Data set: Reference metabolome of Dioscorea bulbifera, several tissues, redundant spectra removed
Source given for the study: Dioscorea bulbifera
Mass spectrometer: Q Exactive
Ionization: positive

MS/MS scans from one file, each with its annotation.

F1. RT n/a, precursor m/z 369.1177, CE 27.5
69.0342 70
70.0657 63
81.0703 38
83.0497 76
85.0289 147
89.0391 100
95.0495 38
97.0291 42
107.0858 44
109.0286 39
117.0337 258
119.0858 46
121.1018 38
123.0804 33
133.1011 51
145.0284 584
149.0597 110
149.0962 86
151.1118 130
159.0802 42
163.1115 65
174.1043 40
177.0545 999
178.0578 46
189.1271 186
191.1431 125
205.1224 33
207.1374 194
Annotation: Formula only (level 4): C17H20O9, [M+H]+.
Peaks:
  207.1374: C13H19O2+
  191.1431: C13H19O+
  189.1271: C13H17O+
  177.0545: C10H9O3+
  163.1115: C11H15O+
  159.0802: C11H11O+
  151.1118: C10H15O+
  149.0962: C10H13O+
  149.0597: C9H9O2+
  145.0284: C9H5O2+
  133.1011: C10H13+
  119.0858: C9H11+
  117.0337: C8H5O+
  107.0858: C8H11+
  97.0291: C5H5O2+
  89.0391: C7H5+
  85.0289: C4H5O2+
  83.0497: C5H7O+
  69.0342: C4H5O+

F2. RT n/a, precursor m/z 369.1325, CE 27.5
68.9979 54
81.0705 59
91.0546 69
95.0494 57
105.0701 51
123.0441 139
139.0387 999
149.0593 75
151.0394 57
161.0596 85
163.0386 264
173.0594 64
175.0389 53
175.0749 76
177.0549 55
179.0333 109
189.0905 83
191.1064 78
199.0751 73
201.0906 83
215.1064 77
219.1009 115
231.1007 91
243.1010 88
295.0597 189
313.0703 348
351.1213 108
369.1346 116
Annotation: Likely formula C21H20O6 ([M+H]+, ion C21H21O6+). (p = 0.74).
Peaks:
  369.1346: C21H21O6+ precursor
  351.1213: C21H19O5+ (loss of H2O)
  313.0703: C17H13O6+ (loss of C4H8)
  295.0597: C17H11O5+ (loss of C4H10O)
  243.1010: C15H15O3+
  231.1007: C14H15O3+
  219.1009: C13H15O3+
  215.1064: C14H15O2+
  201.0906: C13H13O2+
  199.0751: C13H11O2+
  191.1064: C12H15O2+
  189.0905: C12H13O2+
  179.0333: C9H7O4+
  177.0549: C10H9O3+
  175.0749: C11H11O2+
  175.0389: C10H7O3+
  173.0594: C11H9O2+
  163.0386: C9H7O3+
  161.0596: C10H9O2+
  151.0394: C8H7O3+
  149.0593: C9H9O2+
  139.0387: C7H7O3+
  123.0441: C7H7O2+
  105.0701: C8H9+
  95.0494: C6H7O+
  91.0546: C7H7+
  81.0705: C6H9+
  68.9979: C3HO2+

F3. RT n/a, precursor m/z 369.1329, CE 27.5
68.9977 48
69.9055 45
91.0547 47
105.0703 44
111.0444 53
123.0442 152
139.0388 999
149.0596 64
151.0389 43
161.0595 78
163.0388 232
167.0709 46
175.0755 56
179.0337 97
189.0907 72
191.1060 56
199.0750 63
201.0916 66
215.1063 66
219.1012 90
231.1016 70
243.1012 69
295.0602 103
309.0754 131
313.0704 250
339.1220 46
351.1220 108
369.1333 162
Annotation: Likely formula C21H20O6 ([M+H]+, ion C21H21O6+). (p = 0.74).
Peaks:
  369.1333: C21H21O6+ precursor
  351.1220: C21H19O5+ (loss of H2O)
  339.1220: C20H19O5+ (loss of CH2O)
  313.0704: C17H13O6+ (loss of C4H8)
  309.0754: C18H13O5+ (loss of C3H8O)
  295.0602: C17H11O5+ (loss of C4H10O)
  243.1012: C15H15O3+
  231.1016: C14H15O3+
  219.1012: C13H15O3+
  215.1063: C14H15O2+
  201.0916: C13H13O2+
  199.0750: C13H11O2+
  191.1060: C12H15O2+
  189.0907: C12H13O2+
  179.0337: C9H7O4+
  175.0755: C11H11O2+
  167.0709: C9H11O3+
  163.0388: C9H7O3+
  161.0595: C10H9O2+
  151.0389: C8H7O3+
  149.0596: C9H9O2+
  139.0388: C7H7O3+
  123.0442: C7H7O2+
  111.0444: C6H7O2+
  105.0703: C8H9+
  91.0547: C7H7+
  68.9977: C3HO2+

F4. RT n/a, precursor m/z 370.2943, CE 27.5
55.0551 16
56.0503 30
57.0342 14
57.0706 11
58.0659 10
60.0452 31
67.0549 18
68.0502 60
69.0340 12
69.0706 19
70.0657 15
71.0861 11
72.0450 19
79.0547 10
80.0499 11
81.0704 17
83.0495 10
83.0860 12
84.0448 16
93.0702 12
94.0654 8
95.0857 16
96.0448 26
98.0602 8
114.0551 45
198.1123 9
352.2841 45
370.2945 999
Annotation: The ion is C21H40NO4+. (p = 1.00).
Peaks:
  370.2945: C21H40NO4+ precursor
  352.2841: C21H38NO3+ (loss of H2O)
  198.1123: C10H16NO3+
  114.0551: C5H8NO2+
  98.0602: C5H8NO+
  96.0448: C5H6NO+
  95.0857: C7H11+
  94.0654: C6H8N+
  93.0702: C7H9+
  84.0448: C4H6NO+
  83.0860: C6H11+
  83.0495: C5H7O+
  81.0704: C6H9+
  80.0499: C5H6N+
  79.0547: C6H7+
  72.0450: C3H6NO+
  71.0861: C5H11+
  70.0657: C4H8N+
  69.0706: C5H9+
  69.0340: C4H5O+
  68.0502: C4H6N+
  67.0549: C5H7+
  60.0452: C2H6NO+
  58.0659: C3H8N+
  57.0706: C4H9+
  57.0342: C3H5O+
  56.0503: C3H6N+
  55.0551: C4H7+

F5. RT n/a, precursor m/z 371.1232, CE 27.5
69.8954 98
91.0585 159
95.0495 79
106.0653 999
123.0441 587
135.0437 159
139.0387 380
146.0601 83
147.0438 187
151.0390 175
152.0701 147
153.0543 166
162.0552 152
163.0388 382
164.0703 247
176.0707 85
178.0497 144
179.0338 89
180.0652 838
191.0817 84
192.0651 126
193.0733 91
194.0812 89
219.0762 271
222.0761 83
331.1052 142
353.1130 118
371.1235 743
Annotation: Tentative composition C19H19N2O6+. (p = 0.77).
Peaks:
  371.1235: C19H19N2O6+ precursor
  353.1130: C19H17N2O5+ (loss of H2O)
  331.1052: C17H17NO6+•
  222.0761: C11H12NO4+
  219.0762: C11H11N2O3+
  194.0812: C10H12NO3+
  192.0651: C10H10NO3+
  191.0817: C10H11N2O2+
  180.0652: C9H10NO3+
  179.0338: C9H7O4+
  178.0497: C9H8NO3+
  176.0707: C10H10NO2+
  164.0703: C9H10NO2+
  163.0388: C9H7O3+
  162.0552: C9H8NO2+
  153.0543: C8H9O3+
  152.0701: C8H10NO2+
  151.0390: C8H7O3+
  147.0438: C9H7O2+
  146.0601: C9H8NO+
  139.0387: C7H7O3+
  135.0437: C8H7O2+
  123.0441: C7H7O2+
  106.0653: C7H8N+
  95.0495: C6H7O+

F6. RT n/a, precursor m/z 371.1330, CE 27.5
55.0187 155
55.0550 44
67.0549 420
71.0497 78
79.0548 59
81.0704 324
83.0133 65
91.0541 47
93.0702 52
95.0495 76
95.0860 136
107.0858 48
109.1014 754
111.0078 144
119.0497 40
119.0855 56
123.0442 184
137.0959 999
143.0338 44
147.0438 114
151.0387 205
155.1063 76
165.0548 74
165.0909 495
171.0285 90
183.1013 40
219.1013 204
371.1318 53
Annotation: The ion is C17H23O9+. (p = 0.93).
Peaks:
  371.1318: C17H23O9+ precursor
  219.1013: C13H15O3+
  183.1013: C10H15O3+
  171.0285: C7H7O5+
  165.0909: C10H13O2+
  165.0548: C9H9O3+
  155.1063: C9H15O2+
  151.0387: C8H7O3+
  147.0438: C9H7O2+
  143.0338: C6H7O4+
  137.0959: C9H13O+
  123.0442: C7H7O2+
  119.0855: C9H11+
  119.0497: C8H7O+
  111.0078: C5H3O3+
  109.1014: C8H13+
  107.0858: C8H11+
  95.0860: C7H11+
  95.0495: C6H7O+
  93.0702: C7H9+
  91.0541: C7H7+
  83.0133: C4H3O2+
  81.0704: C6H9+
  79.0548: C6H7+
  71.0497: C4H7O+
  67.0549: C5H7+
  55.0550: C4H7+
  55.0187: C3H3O+

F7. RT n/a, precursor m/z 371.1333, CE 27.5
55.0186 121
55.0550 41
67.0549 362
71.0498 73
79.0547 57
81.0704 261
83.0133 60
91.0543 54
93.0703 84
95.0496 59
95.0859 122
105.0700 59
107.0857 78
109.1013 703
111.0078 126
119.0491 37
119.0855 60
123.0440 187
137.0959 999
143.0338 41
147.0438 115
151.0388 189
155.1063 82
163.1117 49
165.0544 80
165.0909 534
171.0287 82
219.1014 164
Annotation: The ion is C17H23O9+. (p = 0.93).
Peaks:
  219.1014: C13H15O3+
  171.0287: C7H7O5+
  165.0909: C10H13O2+
  165.0544: C9H9O3+
  163.1117: C11H15O+
  155.1063: C9H15O2+
  151.0388: C8H7O3+
  147.0438: C9H7O2+
  143.0338: C6H7O4+
  137.0959: C9H13O+
  123.0440: C7H7O2+
  119.0855: C9H11+
  111.0078: C5H3O3+
  109.1013: C8H13+
  107.0857: C8H11+
  105.0700: C8H9+
  95.0859: C7H11+
  95.0496: C6H7O+
  93.0703: C7H9+
  91.0543: C7H7+
  83.0133: C4H3O2+
  81.0704: C6H9+
  79.0547: C6H7+
  71.0498: C4H7O+
  67.0549: C5H7+
  55.0550: C4H7+
  55.0186: C3H3O+

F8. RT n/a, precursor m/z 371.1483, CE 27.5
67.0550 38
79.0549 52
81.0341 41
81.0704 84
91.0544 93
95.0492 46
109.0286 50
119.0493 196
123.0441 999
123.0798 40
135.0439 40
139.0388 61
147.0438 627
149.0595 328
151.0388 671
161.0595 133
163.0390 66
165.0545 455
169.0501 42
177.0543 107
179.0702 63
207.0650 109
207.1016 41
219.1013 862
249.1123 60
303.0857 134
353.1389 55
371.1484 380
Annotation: The ion is C21H23O6+. Likely class: Flavonoids. (p = 0.99).
Peaks:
  371.1484: C21H23O6+ precursor
  353.1389: C21H21O5+ (loss of H2O)
  303.0857: C16H15O6+ (loss of C5H8)
  249.1123: C14H17O4+
  219.1013: C13H15O3+
  207.1016: C12H15O3+
  207.0650: C11H11O4+
  179.0702: C10H11O3+
  177.0543: C10H9O3+
  169.0501: C8H9O4+
  165.0545: C9H9O3+
  163.0390: C9H7O3+
  161.0595: C10H9O2+
  151.0388: C8H7O3+
  149.0595: C9H9O2+
  147.0438: C9H7O2+
  139.0388: C7H7O3+
  135.0439: C8H7O2+
  123.0798: C8H11O+
  123.0441: C7H7O2+
  119.0493: C8H7O+
  109.0286: C6H5O2+
  95.0492: C6H7O+
  91.0544: C7H7+
  81.0704: C6H9+
  81.0341: C5H5O+
  79.0549: C6H7+

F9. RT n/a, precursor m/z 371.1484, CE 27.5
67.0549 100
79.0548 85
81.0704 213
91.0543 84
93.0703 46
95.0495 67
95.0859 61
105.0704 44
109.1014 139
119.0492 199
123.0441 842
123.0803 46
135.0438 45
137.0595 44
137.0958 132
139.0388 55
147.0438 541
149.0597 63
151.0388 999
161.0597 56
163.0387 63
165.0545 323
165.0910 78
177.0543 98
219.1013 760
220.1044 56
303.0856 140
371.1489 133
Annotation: The ion is C21H23O6+. (p = 0.99).
Peaks:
  371.1489: C21H23O6+ precursor
  303.0856: C16H15O6+ (loss of C5H8)
  219.1013: C13H15O3+
  177.0543: C10H9O3+
  165.0910: C10H13O2+
  165.0545: C9H9O3+
  163.0387: C9H7O3+
  161.0597: C10H9O2+
  151.0388: C8H7O3+
  149.0597: C9H9O2+
  147.0438: C9H7O2+
  139.0388: C7H7O3+
  137.0958: C9H13O+
  137.0595: C8H9O2+
  135.0438: C8H7O2+
  123.0803: C8H11O+
  123.0441: C7H7O2+
  119.0492: C8H7O+
  109.1014: C8H13+
  105.0704: C8H9+
  95.0859: C7H11+
  95.0495: C6H7O+
  93.0703: C7H9+
  91.0543: C7H7+
  81.0704: C6H9+
  79.0548: C6H7+
  67.0549: C5H7+

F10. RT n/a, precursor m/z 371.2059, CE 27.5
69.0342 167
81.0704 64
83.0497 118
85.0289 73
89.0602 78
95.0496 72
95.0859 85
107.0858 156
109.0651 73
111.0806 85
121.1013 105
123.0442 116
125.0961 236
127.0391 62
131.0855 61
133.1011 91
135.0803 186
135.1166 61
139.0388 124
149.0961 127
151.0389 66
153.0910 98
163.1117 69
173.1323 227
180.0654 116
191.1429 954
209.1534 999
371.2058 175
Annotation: Likely formula C19H30O7 ([M+H]+, ion C19H31O7+). (p = 0.88).
Peaks:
  371.2058: C19H31O7+ precursor
  209.1534: C13H21O2+
  191.1429: C13H19O+
  173.1323: C13H17+
  163.1117: C11H15O+
  153.0910: C9H13O2+
  151.0389: C8H7O3+
  149.0961: C10H13O+
  139.0388: C7H7O3+
  135.1166: C10H15+
  135.0803: C9H11O+
  133.1011: C10H13+
  131.0855: C10H11+
  127.0391: C6H7O3+
  125.0961: C8H13O+
  123.0442: C7H7O2+
  121.1013: C9H13+
  111.0806: C7H11O+
  109.0651: C7H9O+
  107.0858: C8H11+
  95.0859: C7H11+
  95.0496: C6H7O+
  89.0602: C4H9O2+
  85.0289: C4H5O2+
  83.0497: C5H7O+
  81.0704: C6H9+
  69.0342: C4H5O+

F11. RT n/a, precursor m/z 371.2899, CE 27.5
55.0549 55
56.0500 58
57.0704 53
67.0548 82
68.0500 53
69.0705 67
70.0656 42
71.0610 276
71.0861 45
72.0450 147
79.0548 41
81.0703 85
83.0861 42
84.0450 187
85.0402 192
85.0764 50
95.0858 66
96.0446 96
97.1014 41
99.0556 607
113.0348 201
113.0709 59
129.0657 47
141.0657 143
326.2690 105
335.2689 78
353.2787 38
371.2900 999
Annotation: The ion is C20H39N2O4+. (p = 0.97).
Peaks:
  371.2900: C20H39N2O4+ precursor
  353.2787: C20H37N2O3+ (loss of H2O)
  335.2689: C20H35N2O2+ (loss of 2 H2O)
  326.2690: C19H36NO3+ (loss of CH3NO)
  141.0657: C6H9N2O2+
  129.0657: C5H9N2O2+
  113.0709: C5H9N2O+
  113.0348: C4H5N2O2+
  99.0556: C4H7N2O+
  97.1014: C7H13+
  96.0446: C5H6NO+
  95.0858: C7H11+
  85.0764: C4H9N2+
  85.0402: C3H5N2O+
  84.0450: C4H6NO+
  83.0861: C6H11+
  81.0703: C6H9+
  79.0548: C6H7+
  72.0450: C3H6NO+
  71.0861: C5H11+
  71.0610: C3H7N2+
  70.0656: C4H8N+
  69.0705: C5H9+
  68.0500: C4H6N+
  67.0548: C5H7+
  57.0704: C4H9+
  56.0500: C3H6N+
  55.0549: C4H7+

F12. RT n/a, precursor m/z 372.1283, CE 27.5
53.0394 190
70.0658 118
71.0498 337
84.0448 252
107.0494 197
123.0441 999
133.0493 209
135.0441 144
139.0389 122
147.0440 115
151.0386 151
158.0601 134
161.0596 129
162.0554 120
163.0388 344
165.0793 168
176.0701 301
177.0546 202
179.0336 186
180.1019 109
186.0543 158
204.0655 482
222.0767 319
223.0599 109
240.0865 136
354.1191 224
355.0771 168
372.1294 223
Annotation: Likely formula C16H21NO9 ([M+H]+, ion C16H22NO9+). (p = 0.77).
Peaks:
  372.1294: C16H22NO9+ precursor
  354.1191: C16H20NO8+ (loss of H2O)
  240.0865: C11H14NO5+
  223.0599: C11H11O5+
  222.0767: C11H12NO4+
  204.0655: C11H10NO3+
  186.0543: C11H8NO2+
  180.1019: C10H14NO2+
  179.0336: C9H7O4+
  177.0546: C10H9O3+
  176.0701: C10H10NO2+
  163.0388: C9H7O3+
  162.0554: C9H8NO2+
  161.0596: C10H9O2+
  158.0601: C10H8NO+
  151.0386: C8H7O3+
  147.0440: C9H7O2+
  139.0389: C7H7O3+
  135.0441: C8H7O2+
  133.0493: C5H9O4+
  123.0441: C7H7O2+
  107.0494: C7H7O+
  84.0448: C4H6NO+
  71.0498: C4H7O+
  70.0658: C4H8N+
  53.0394: C4H5+

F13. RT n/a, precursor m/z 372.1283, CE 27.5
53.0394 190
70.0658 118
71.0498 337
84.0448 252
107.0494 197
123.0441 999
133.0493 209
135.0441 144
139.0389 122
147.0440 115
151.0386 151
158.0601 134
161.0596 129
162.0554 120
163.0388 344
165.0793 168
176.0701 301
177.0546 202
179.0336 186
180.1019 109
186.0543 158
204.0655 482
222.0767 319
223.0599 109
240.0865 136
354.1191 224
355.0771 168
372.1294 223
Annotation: Likely formula C16H21NO9 ([M+H]+, ion C16H22NO9+). (p = 0.77).
Peaks:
  372.1294: C16H22NO9+ precursor
  354.1191: C16H20NO8+ (loss of H2O)
  240.0865: C11H14NO5+
  223.0599: C11H11O5+
  222.0767: C11H12NO4+
  204.0655: C11H10NO3+
  186.0543: C11H8NO2+
  180.1019: C10H14NO2+
  179.0336: C9H7O4+
  177.0546: C10H9O3+
  176.0701: C10H10NO2+
  163.0388: C9H7O3+
  162.0554: C9H8NO2+
  161.0596: C10H9O2+
  158.0601: C10H8NO+
  151.0386: C8H7O3+
  147.0440: C9H7O2+
  139.0389: C7H7O3+
  135.0441: C8H7O2+
  133.0493: C5H9O4+
  123.0441: C7H7O2+
  107.0494: C7H7O+
  84.0448: C4H6NO+
  71.0498: C4H7O+
  70.0658: C4H8N+
  53.0394: C4H5+

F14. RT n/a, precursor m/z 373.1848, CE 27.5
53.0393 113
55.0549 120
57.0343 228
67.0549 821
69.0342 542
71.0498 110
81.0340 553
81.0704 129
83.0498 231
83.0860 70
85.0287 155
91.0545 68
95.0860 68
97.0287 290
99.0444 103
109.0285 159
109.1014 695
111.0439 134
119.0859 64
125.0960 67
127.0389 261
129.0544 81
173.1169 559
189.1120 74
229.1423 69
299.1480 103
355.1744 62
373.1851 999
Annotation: The ion is C18H29O8+. (p = 0.96).
Peaks:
  373.1851: C18H29O8+ precursor
  355.1744: C18H27O7+ (loss of H2O)
  299.1480: C15H23O6+ (loss of C3H6O2)
  229.1423: C12H21O4+
  189.1120: C9H17O4+
  173.1169: C9H17O3+
  129.0544: C6H9O3+
  127.0389: C6H7O3+
  125.0960: C8H13O+
  119.0859: C9H11+
  111.0439: C6H7O2+
  109.1014: C8H13+
  109.0285: C6H5O2+
  99.0444: C5H7O2+
  97.0287: C5H5O2+
  95.0860: C7H11+
  91.0545: C7H7+
  85.0287: C4H5O2+
  83.0860: C6H11+
  83.0498: C5H7O+
  81.0704: C6H9+
  81.0340: C5H5O+
  71.0498: C4H7O+
  69.0342: C4H5O+
  67.0549: C5H7+
  57.0343: C3H5O+
  55.0549: C4H7+
  53.0393: C4H5+

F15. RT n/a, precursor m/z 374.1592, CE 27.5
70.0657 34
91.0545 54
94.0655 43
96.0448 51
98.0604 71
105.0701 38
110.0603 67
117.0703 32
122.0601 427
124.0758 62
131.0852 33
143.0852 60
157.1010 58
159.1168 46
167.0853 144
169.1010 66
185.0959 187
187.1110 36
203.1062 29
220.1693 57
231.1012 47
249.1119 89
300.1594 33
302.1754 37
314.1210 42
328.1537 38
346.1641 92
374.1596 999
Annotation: The ion is C20H24NO6+. (p = 0.97).
Peaks:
  374.1596: C20H24NO6+ precursor
  346.1641: C19H24NO5+ (loss of CO)
  328.1537: C19H22NO4+ (loss of CH2O2)
  302.1754: C18H24NO3+ (loss of C2O3)
  300.1594: C18H22NO3+ (loss of C2H2O3)
  249.1119: C14H17O4+
  231.1012: C14H15O3+
  203.1062: C13H15O2+
  187.1110: C13H15O+
  185.0959: C13H13O+
  169.1010: C13H13+
  167.0853: C13H11+
  159.1168: C12H15+
  157.1010: C12H13+
  143.0852: C11H11+
  131.0852: C10H11+
  124.0758: C7H10NO+
  122.0601: C7H8NO+
  117.0703: C9H9+
  110.0603: C6H8NO+
  105.0701: C8H9+
  98.0604: C5H8NO+
  96.0448: C5H6NO+
  94.0655: C6H8N+
  91.0545: C7H7+
  70.0657: C4H8N+

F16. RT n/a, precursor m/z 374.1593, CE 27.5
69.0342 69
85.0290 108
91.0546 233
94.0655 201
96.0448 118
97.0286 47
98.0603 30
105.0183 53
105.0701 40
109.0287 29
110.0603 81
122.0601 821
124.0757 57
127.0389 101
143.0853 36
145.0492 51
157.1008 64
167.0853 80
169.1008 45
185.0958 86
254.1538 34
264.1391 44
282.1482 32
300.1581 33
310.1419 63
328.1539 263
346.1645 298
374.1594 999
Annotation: The ion is C20H24NO6+. (p = 0.97).
Peaks:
  374.1594: C20H24NO6+ precursor
  346.1645: C19H24NO5+ (loss of CO)
  328.1539: C19H22NO4+ (loss of CH2O2)
  300.1581: C18H22NO3+ (loss of C2H2O3)
  264.1391: C18H18NO+
  254.1538: C17H20NO+
  185.0958: C13H13O+
  169.1008: C13H13+
  167.0853: C13H11+
  157.1008: C12H13+
  145.0492: C6H9O4+
  143.0853: C11H11+
  127.0389: C6H7O3+
  124.0757: C7H10NO+
  122.0601: C7H8NO+
  110.0603: C6H8NO+
  105.0701: C8H9+
  105.0183: C3H5O4+
  97.0286: C5H5O2+
  96.0448: C5H6NO+
  94.0655: C6H8N+
  91.0546: C7H7+
  85.0290: C4H5O2+
  69.0342: C4H5O+

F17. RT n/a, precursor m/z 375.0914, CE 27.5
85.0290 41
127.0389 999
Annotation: The ion is C15H19O11+. (p = 1.00).
Peaks:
  127.0389: C6H7O3+
  85.0290: C4H5O2+

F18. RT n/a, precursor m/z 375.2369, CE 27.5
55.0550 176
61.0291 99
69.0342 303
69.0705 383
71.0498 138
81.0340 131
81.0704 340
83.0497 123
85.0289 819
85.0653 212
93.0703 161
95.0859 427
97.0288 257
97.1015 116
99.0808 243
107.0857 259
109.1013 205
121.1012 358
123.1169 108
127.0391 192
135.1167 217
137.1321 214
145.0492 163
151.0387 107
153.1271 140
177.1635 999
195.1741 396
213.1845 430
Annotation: The ion is C19H35O7+. (p = 1.00).
Peaks:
  213.1845: C13H25O2+
  195.1741: C13H23O+
  177.1635: C13H21+
  153.1271: C10H17O+
  151.0387: C8H7O3+
  145.0492: C6H9O4+
  137.1321: C10H17+
  135.1167: C10H15+
  127.0391: C6H7O3+
  123.1169: C9H15+
  121.1012: C9H13+
  109.1013: C8H13+
  107.0857: C8H11+
  99.0808: C6H11O+
  97.1015: C7H13+
  97.0288: C5H5O2+
  95.0859: C7H11+
  93.0703: C7H9+
  85.0653: C5H9O+
  85.0289: C4H5O2+
  83.0497: C5H7O+
  81.0704: C6H9+
  81.0340: C5H5O+
  71.0498: C4H7O+
  69.0705: C5H9+
  69.0342: C4H5O+
  61.0291: C2H5O2+
  55.0550: C4H7+

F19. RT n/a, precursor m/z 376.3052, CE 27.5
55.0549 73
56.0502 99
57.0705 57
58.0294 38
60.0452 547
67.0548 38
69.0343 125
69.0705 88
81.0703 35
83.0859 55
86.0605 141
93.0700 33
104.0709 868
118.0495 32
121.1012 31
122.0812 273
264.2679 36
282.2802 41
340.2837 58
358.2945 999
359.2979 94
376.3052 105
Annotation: Likely formula C20H41NO5 ([M+H]+, ion C20H42NO5+). (p = 0.99).
Peaks:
  376.3052: C20H42NO5+ precursor
  358.2945: C20H40NO4+ (loss of H2O)
  340.2837: C20H38NO3+ (loss of 2 H2O)
  282.2802: C18H36NO+ (loss of C2H6O4)
  122.0812: C4H12NO3+
  104.0709: C4H10NO2+
  86.0605: C4H8NO+
  83.0859: C6H11+
  69.0705: C5H9+
  69.0343: C4H5O+
  60.0452: C2H6NO+
  57.0705: C4H9+
  56.0502: C3H6N+
  55.0549: C4H7+

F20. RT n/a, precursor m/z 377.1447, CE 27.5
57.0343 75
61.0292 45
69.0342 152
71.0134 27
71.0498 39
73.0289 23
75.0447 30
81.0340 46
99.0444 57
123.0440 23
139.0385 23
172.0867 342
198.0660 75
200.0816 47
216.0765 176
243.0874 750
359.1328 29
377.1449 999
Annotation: Putatively Riboflavin (C17H20N4O6, [M+H]+): Cc1cc2nc3c(=O)[nH]c(=O)nc-3n(CC(O)C(O)C(O)CO)c2cc1C.
Peaks:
  377.1449: C17H21N4O6+ precursor
  243.0874: C12H11N4O2+ from *n1c2nc(=O)[nH]c(=O)c-2nc2cc(C)c(C)cc21
  216.0765: C11H10N3O2+
  200.0816: C11H10N3O+
  198.0660: C11H8N3O+
  172.0867: C10H10N3+
  99.0444: C5H7O2+
  81.0340: C5H5O+
  75.0447: C3H7O2+
  73.0289: C3H5O2+
  71.0498: C4H7O+
  71.0134: C3H3O2+
  69.0342: C4H5O+
  61.0292: C2H5O2+
  57.0343: C3H5O+

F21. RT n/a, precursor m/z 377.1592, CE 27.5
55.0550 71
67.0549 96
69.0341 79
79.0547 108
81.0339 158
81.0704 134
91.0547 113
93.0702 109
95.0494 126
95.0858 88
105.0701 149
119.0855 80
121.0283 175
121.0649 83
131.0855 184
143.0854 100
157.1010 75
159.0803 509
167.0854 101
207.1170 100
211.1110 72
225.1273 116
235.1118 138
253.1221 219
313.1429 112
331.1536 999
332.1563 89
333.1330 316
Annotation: Likely formula C20H24O7 ([M+H]+, ion C20H25O7+). (p = 0.99).
Ranked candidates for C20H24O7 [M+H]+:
  Diosbulbin A, COC(=O)C1CC(O)CC2C1C1CC3(OC(c4ccoc4)CC23C)C(=O)O1 (0.21)
  Diosbulbin F, COC(=O)C1CC(O)CC2C1C(=O)CC1C(=O)OC(c3ccoc3)CC12C (0.05)
  none of these (0.74)
Peaks:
  333.1330: C18H21O6+ (loss of C2H4O)
  331.1536: C19H23O5+ (loss of CH2O2)
  313.1429: C19H21O4+ (loss of CH2O2 + H2O)
  253.1221: C17H17O2+
  235.1118: C17H15O+
  225.1273: C16H17O+
  211.1110: C15H15O+
  207.1170: C16H15+
  167.0854: C13H11+
  159.0803: C11H11O+
  157.1010: C12H13+
  143.0854: C11H11+
  131.0855: C10H11+
  121.0649: C8H9O+
  121.0283: C7H5O2+
  119.0855: C9H11+
  105.0701: C8H9+
  95.0858: C7H11+
  95.0494: C6H7O+
  93.0702: C7H9+
  91.0547: C7H7+
  81.0704: C6H9+
  81.0339: C5H5O+
  79.0547: C6H7+
  69.0341: C4H5O+
  67.0549: C5H7+
  55.0550: C4H7+

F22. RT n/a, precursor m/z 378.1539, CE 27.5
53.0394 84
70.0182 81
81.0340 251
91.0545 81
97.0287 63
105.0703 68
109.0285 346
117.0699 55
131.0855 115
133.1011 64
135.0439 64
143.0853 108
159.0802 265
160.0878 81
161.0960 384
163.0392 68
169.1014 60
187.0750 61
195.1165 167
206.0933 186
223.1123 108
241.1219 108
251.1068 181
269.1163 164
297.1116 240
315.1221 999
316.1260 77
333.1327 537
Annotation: Likely formula C19H20O7 ([M+NH4]+, ion C19H24NO7+). (p = 0.99).
Peaks:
  333.1327: C18H21O6+ (loss of CH3NO)
  315.1221: C18H19O5+ (loss of CH5NO2)
  297.1116: C18H17O4+ (loss of CH7NO3)
  269.1163: C17H17O3+
  251.1068: C17H15O2+
  241.1219: C16H17O2+
  223.1123: C16H15O+
  206.0933: C12H14O3+•
  195.1165: C15H15+
  187.0750: C12H11O2+
  169.1014: C13H13+
  163.0392: C9H7O3+
  161.0960: C11H13O+
  159.0802: C11H11O+
  143.0853: C11H11+
  135.0439: C8H7O2+
  133.1011: C10H13+
  131.0855: C10H11+
  117.0699: C9H9+
  109.0285: C6H5O2+
  105.0703: C8H9+
  97.0287: C5H5O2+
  91.0545: C7H7+
  81.0340: C5H5O+
  53.0394: C4H5+
